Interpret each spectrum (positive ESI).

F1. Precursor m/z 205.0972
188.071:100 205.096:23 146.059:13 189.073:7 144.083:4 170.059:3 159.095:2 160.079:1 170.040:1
The ion is C11H13N2O2+. Confidence 1.00. Eluted at 65 s.
Peak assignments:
  m/z 146.059 C9H8NO+
  m/z 188.071 C11H10NO2+
  m/z 205.096 C11H13N2O2+ (precursor)

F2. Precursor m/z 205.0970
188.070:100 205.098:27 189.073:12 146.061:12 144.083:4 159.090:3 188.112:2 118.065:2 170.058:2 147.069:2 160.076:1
The ion is C11H13N2O2+. Confidence 1.00. Eluted at 66 s.
Peak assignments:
  m/z 146.061 C9H8NO+
  m/z 188.070 C11H10NO2+
  m/z 205.098 C11H13N2O2+ (precursor)

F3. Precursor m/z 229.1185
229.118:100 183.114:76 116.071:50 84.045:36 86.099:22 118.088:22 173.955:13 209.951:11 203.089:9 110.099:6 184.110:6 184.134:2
C10H16N2O4, [M+H]+: Pyroglutamylvaline or an isomer (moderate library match). CC(C)C(NC(=O)C1CCC(=O)N1)C(=O)O. Eluted at 84 s.
Peak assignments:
  m/z 84.045 C4H6NO+
  m/z 116.071 C5H10NO2+
  m/z 118.088 C5H12NO2+
  m/z 183.114 C9H15N2O2+
  m/z 229.118 C10H17N2O4+ (precursor)

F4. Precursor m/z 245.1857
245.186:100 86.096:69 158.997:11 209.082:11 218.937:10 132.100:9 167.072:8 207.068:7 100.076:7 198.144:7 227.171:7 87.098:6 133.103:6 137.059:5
Likely formula C12H24N2O3 ([M+H]+, ion C12H25N2O3+). Likely class: Carboxylic acids and derivatives. Confidence 0.92. Eluted at 133 s.
Peak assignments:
  m/z 86.096 C5H12N+
  m/z 100.076 C5H10NO+
  m/z 133.103 C10H13+
  m/z 245.186 C12H25N2O3+ (precursor)
Candidates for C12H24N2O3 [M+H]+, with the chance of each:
  Leucylleucine, CC(C)CC(N)C(=O)NC(CC(C)C)C(=O)O, p=13%
  H-Leu-Ile-OH, CCC(C)C(NC(=O)C(N)CC(C)C)C(=O)O, p=6%
  none of these, p=81%

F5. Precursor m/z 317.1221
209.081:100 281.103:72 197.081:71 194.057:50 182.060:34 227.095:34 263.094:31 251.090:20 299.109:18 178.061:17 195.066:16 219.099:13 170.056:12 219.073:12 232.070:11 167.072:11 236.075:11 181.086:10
The ion is C14H21O8+. Possibly formed in the source. Confidence 1.00. Eluted at 136 s.
Peak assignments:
  m/z 167.072 C9H11O3+
  m/z 181.086 C10H13O3+
  m/z 195.066 C10H11O4+
  m/z 197.081 C10H13O4+
  m/z 209.081 C11H13O4+
  m/z 251.090 C13H15O5+
  m/z 263.094 C14H15O5+
  m/z 281.103 C14H17O6+

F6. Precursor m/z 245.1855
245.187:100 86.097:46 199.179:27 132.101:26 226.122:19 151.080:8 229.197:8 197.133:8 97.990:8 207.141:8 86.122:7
Likely formula C12H24N2O3 ([M+H]+, ion C12H25N2O3+). Confidence 0.94. Eluted at 142 s.
Peak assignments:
  m/z 86.097 C5H12N+
  m/z 132.101 C6H14NO2+
  m/z 199.179 C11H23N2O+
  m/z 245.187 C12H25N2O3+ (precursor)
Candidates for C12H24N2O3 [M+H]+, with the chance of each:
  H-Leu-Ile-OH, CCC(C)C(NC(=O)C(N)CC(C)C)C(=O)O, p=11%
  Leucylleucine, CC(C)CC(N)C(=O)NC(CC(C)C)C(=O)O, p=7%
  H-Ile-Leu-OH, CCC(C)C(N)C(=O)NC(CC(C)C)C(=O)O, p=5%
  CCCNC(C)C(=O)NC(C(=O)O)C(C)CC (in silico), p=5%
  CC(C)CNCC(=O)NC(CC(C)C)C(=O)O (in silico), p=3%
  none of these, p=69%

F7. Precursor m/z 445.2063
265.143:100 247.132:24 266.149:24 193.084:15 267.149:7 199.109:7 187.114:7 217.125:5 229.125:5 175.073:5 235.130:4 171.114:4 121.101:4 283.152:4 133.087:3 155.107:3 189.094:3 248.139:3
Level 3: C21H32O10 | [M+H]+ | CC(C=CC1(O)C2(C)COC1(C)CC(OC1OC(CO)C(O)C(O)C1O)C2)=CC(=O)O or isomer. Eluted at 151 s.
Peak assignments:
  m/z 155.107 C9H15O2+
  m/z 187.114 C13H15O+
  m/z 193.084 C11H13O3+
  m/z 217.125 C14H17O2+
  m/z 229.125 C15H17O2+
  m/z 247.132 C15H19O3+
  m/z 265.143 C15H21O4+

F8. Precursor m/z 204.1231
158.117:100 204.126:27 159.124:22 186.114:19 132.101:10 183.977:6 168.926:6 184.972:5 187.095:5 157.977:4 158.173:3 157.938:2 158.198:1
The ion is C9H18NO4+. Confidence 0.92. Eluted at 157 s.
Peak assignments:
  m/z 132.101 C6H14NO2+
  m/z 158.117 C8H16NO2+
  m/z 186.114 C9H16NO3+
  m/z 187.095 C9H15O4+

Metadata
Organism or sample type: Homo sapiens
Acquired on: maXis
Preparation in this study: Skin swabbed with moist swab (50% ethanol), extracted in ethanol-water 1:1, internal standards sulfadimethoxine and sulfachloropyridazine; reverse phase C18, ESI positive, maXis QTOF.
Material: facial skin swab
Clinical group: healthy
Method: C18 reverse phase, ESI positive, maXis
Extract: ethanol-water 1:1
Study: Shiseido skin samples
